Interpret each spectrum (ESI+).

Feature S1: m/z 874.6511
++++ above 50% of base peak	184.0731,689.6448 [C45H85O4+]
++ 4-15%	560.3950,575.4986,722.3831
+ below 4%	148.0744,185.0773,186.2270,204.9147,566.1669,652.8662
What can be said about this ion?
Lipid: PS 42:1 (C48H92NO10P, [M+H]+). Sum composition; the individual chains are not resolved. Observed at 1491 s.

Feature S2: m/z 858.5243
++++ above 50% of base peak	184.0732,207.9982 [C3H8NNaO6P+]
+++ 15-50%	673.5129
++ 4-15%	651.5389,673.6156,771.4877,858.5170 [precursor]
Annotation?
C46H78NNaO10P+; most likely C46H78NO10P as [M+Na]+. No structure assigned. Likely class: Glycerophospholipids. Estimated probability 0.94. Observed at 1494 s.

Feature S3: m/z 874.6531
++++ above 50% of base peak	184.0731,689.6447 [C45H85O4+]
++ 4-15%	243.0871,453.5258,689.5309
+ below 4%	87.0651,272.2771
Best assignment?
Fragments are those of a phosphatidylserine. Mass fits PS 42:1, C48H92NO10P, as [M+H]+. Sum composition; the individual chains are not resolved. Observed at 1501 s.

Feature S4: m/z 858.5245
++++ above 50% of base peak	184.0737,207.9982 [C3H8NNaO6P+]
+++ 15-50%	673.5127,858.5142 [precursor]
++ 4-15%	651.5345 [C43H71O4+],673.6135,771.4895
+ below 4%	352.1355,406.1420,570.4980
What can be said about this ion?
C46H78NNaO10P+; most likely C46H78NO10P as [M+Na]+. No structure assigned. Likely class: Glycerophospholipids. Estimated probability 0.94. Observed at 1504 s.

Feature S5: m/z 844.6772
++++ above 50% of base peak	184.0734,659.5977 [C43H79O4+]
++ 4-15%	844.6737 [precursor]
What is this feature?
Level 3: PC 40:1 | C48H94NO8P | [M+H]+. Only the total of carbons and double bonds is known. Observed at 1506 s.

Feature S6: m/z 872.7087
++++ above 50% of base peak	184.0733
+++ 15-50%	687.6294 [C45H83O4+]
++ 4-15%	872.7081 [precursor]
Best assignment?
Level 3: PC 42:1 | C50H98NO8P | [M+H]+. Sum composition; the individual chains are not resolved. Observed at 1510 s.

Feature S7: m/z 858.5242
++++ above 50% of base peak	207.9980 [C3H8NNaO6P+]
+++ 15-50%	184.0733,673.5122,858.5280 [precursor]
++ 4-15%	651.5322,673.6122,722.5072 [C39H74NNaO7P+],771.4852
+ below 4%	614.6024
Best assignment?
C46H78NNaO10P+; most likely C46H78NO10P as [M+Na]+. No structure assigned. Likely class: Glycerophospholipids. Estimated probability 0.94. Observed at 1515 s.

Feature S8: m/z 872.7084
++++ above 50% of base peak	184.0734
+++ 15-50%	687.6284 [C45H83O4+]
++ 4-15%	872.7136 [precursor]
Annotation?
Lipid: PC 42:1 (C50H98NO8P, [M+H]+). Observed at 1520 s.

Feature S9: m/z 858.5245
++++ above 50% of base peak	207.9982 [C3H8NNaO6P+]
+++ 15-50%	184.0733,673.5122,858.5270 [precursor]
++ 4-15%	651.5311,673.6124,771.4924
+ below 4%	722.8417
Annotation?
C46H78NNaO10P+; most likely C46H78NO10P as [M+Na]+. No structure assigned. Likely class: Glycerophospholipids. Estimated probability 0.93. Observed at 1525 s.

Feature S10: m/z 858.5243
++++ above 50% of base peak	207.9979 [C3H8NNaO6P+]
+++ 15-50%	184.0734,673.5150,858.5244 [precursor]
++ 4-15%	651.5320,673.6138,771.4898
+ below 4%	722.2222
Which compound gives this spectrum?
C46H78NNaO10P+; most likely C46H78NO10P as [M+Na]+. No structure assigned. Likely class: Glycerophospholipids. Estimated probability 0.94. Observed at 1535 s.

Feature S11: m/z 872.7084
++++ above 50% of base peak	184.0733
+++ 15-50%	687.6290 [C45H83O4+]
++ 4-15%	872.7050 [precursor]
Which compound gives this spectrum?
PC 42:1, C50H98NO8P, [M+H]+; phosphatidylcholine by its class-specific fragments. Observed at 1540 s.

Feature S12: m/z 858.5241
++++ above 50% of base peak	207.9981 [C3H8NNaO6P+]
+++ 15-50%	184.0733,673.5200
++ 4-15%	651.5347 [C43H71O4+],673.6163,771.4910 [C43H73NaO8P+],858.5196 [precursor]
+ below 4%	789.5289
Best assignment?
C46H78NNaO10P+; most likely C46H78NO10P as [M+Na]+. No structure assigned. Likely class: Glycerophospholipids. Estimated probability 0.94. Observed at 1545 s.

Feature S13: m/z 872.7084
++++ above 50% of base peak	184.0733
+++ 15-50%	687.6289 [C45H83O4+]
++ 4-15%	872.7134 [precursor]
Annotation?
Fragments are those of a phosphatidylcholine. Mass fits PC 42:1, C50H98NO8P, as [M+H]+. Only the total of carbons and double bonds is known. Observed at 1551 s.

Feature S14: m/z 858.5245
++++ above 50% of base peak	207.9981 [C3H8NNaO6P+]
+++ 15-50%	184.0734,651.5339 [C43H71O4+],673.5126
++ 4-15%	673.6121,771.4846 [C44H70NO8P+•],858.5229 [precursor]
Best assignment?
C46H78NNaO10P+; most likely C46H78NO10P as [M+Na]+. No structure assigned. Likely class: Glycerophospholipids. Estimated probability 0.94. Observed at 1555 s.

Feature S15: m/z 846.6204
++++ above 50% of base peak	184.0733,661.6130 [C43H81O4+]
++ 4-15%	239.0946 [C15H13NO2+•]
+ below 4%	722.2787
Best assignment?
PS 40:1, C46H88NO10P, [M+H]+; phosphatidylserine by its class-specific fragments. Observed at 1557 s.

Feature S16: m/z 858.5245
++++ above 50% of base peak	207.9981 [C3H8NNaO6P+]
+++ 15-50%	184.0731,673.5135,858.5190 [precursor]
++ 4-15%	651.5347 [C43H71O4+],673.6130,771.4949
Which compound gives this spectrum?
C46H78NNaO10P+; most likely C46H78NO10P as [M+Na]+. No structure assigned. Likely class: Glycerophospholipids. Estimated probability 0.94. Observed at 1565 s.

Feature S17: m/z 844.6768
++++ above 50% of base peak	184.0732,659.5962 [C43H79O4+]
++ 4-15%	844.6807 [precursor]
+ below 4%	722.2866
Which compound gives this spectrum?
[M+H]+ of PC 40:1, C48H94NO8P (rule-based lipid annotation). Sum composition; the individual chains are not resolved. Observed at 1572 s.

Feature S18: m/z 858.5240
++++ above 50% of base peak	207.9980 [C3H8NNaO6P+]
+++ 15-50%	184.0731,673.5126,858.5285 [precursor]
++ 4-15%	651.5337,673.6135
+ below 4%	120.9660,722.3428
Annotation?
C46H78NNaO10P+; most likely C46H78NO10P as [M+Na]+. No structure assigned. Likely class: Glycerophospholipids. Estimated probability 0.94. Observed at 1576 s.

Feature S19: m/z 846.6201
++++ above 50% of base peak	661.6140 [C43H81O4+]
+++ 15-50%	184.0733
++ 4-15%	185.0774
+ below 4%	141.9120,428.7737,749.3631,832.2732
Identity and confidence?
Level 3: PS 40:1 | C46H88NO10P | [M+H]+. Observed at 1577 s.

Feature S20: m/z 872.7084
++++ above 50% of base peak	184.0733
+++ 15-50%	687.6281 [C45H83O4+]
++ 4-15%	872.6993 [precursor]
What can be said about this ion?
Fragments are those of a phosphatidylcholine. Mass fits PC 42:1, C50H98NO8P, as [M+H]+. Sum composition; the individual chains are not resolved. Observed at 1582 s.

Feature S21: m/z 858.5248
++++ above 50% of base peak	207.9982 [C3H8NNaO6P+]
+++ 15-50%	184.0735,651.5311,673.5149
++ 4-15%	673.6123,771.4854,858.5210 [precursor]
+ below 4%	418.7671,483.5358,722.8732
Annotation?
C46H78NNaO10P+; most likely C46H78NO10P as [M+Na]+. No structure assigned. Likely class: Glycerophospholipids. Estimated probability 0.94. Observed at 1586 s.

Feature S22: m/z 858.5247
++++ above 50% of base peak	207.9982 [C3H8NNaO6P+]
+++ 15-50%	184.0734,673.5151,858.5210 [precursor]
++ 4-15%	651.5314,673.6130
+ below 4%	120.9668,238.0465,739.3617,771.4896
Which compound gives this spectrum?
C46H78NNaO10P+; most likely C46H78NO10P as [M+Na]+. No structure assigned. Likely class: Glycerophospholipids. Estimated probability 0.94. Observed at 1596 s.

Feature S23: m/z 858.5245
++++ above 50% of base peak	207.9981 [C3H8NNaO6P+]
+++ 15-50%	184.0736,673.5154
++ 4-15%	651.5349 [C43H71O4+],673.6110,771.4872,858.5136
Best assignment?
C46H78NNaO10P+; most likely C46H78NO10P as [M+Na]+. No structure assigned. Likely class: Glycerophospholipids. Estimated probability 0.94. Observed at 1606 s.

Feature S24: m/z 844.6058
++++ above 50% of base peak	184.0734,659.5963 [C43H79O4+]
++ 4-15%	112.0030 [C4H2NO3+],722.2963
+ below 4%	136.0280,146.0624,147.9837,591.7918
Identity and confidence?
[M+H]+ of PS 40:2, C46H86NO10P (rule-based lipid annotation). Observed at 1610 s.

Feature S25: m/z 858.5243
++++ above 50% of base peak	207.9980 [C3H8NNaO6P+]
+++ 15-50%	184.0731,673.5140,858.5206 [precursor]
++ 4-15%	651.5312,673.6142
+ below 4%	771.4906
What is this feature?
C46H78NNaO10P+; most likely C46H78NO10P as [M+Na]+. No structure assigned. Estimated probability 0.94. Observed at 1617 s.

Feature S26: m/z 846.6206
++++ above 50% of base peak	661.6135 [C43H81O4+]
+++ 15-50%	184.0734
++ 4-15%	239.0947,483.8623,722.3060
+ below 4%	176.9508
Identity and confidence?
Level 3: PS 40:1 | C46H88NO10P | [M+H]+. Only the total of carbons and double bonds is known. Observed at 1617 s.

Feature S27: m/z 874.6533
++++ above 50% of base peak	689.6451 [C45H85O4+]
+++ 15-50%	184.0731
++ 4-15%	109.0584,228.7798,268.3052,313.9122,507.9066,532.3436,575.4950,722.3695,832.0167
Identity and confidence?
Lipid: PS 42:1 (C48H92NO10P, [M+H]+). Observed at 1625 s.

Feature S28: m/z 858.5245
++++ above 50% of base peak	207.9983 [C3H8NNaO6P+]
+++ 15-50%	184.0732,673.5152,858.5219 [precursor]
++ 4-15%	651.5340 [C43H71O4+],673.6172,771.4865
Which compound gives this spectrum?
C46H78NNaO10P+; most likely C46H78NO10P as [M+Na]+. No structure assigned. Likely class: Glycerophospholipids. Estimated probability 0.94. Observed at 1627 s.

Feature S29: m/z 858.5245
++++ above 50% of base peak	207.9981 [C3H8NNaO6P+]
+++ 15-50%	184.0733,673.5141,858.5234 [precursor]
++ 4-15%	651.5351 [C43H71O4+],673.6163,771.4880
What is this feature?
C46H78NNaO10P+; most likely C46H78NO10P as [M+Na]+. No structure assigned. Likely class: Glycerophospholipids. Estimated probability 0.94. Observed at 1637 s.

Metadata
Sample origin: Mus musculus
Mass spectrometer: Q Exactive
Study design: LC-MS/MS data from mouse whole brain lipid extracts and lipid standard mixes were acquired to support FDR-controlled metabolite annotation for imaging mass spectrometry. The runs differ mainly in collision energy and sample type (brain extract vs standard mix).
Sample metadata: material: whole brain; genotype: wild type; extract: chloroform lipid extract, 3x diluted
Dataset: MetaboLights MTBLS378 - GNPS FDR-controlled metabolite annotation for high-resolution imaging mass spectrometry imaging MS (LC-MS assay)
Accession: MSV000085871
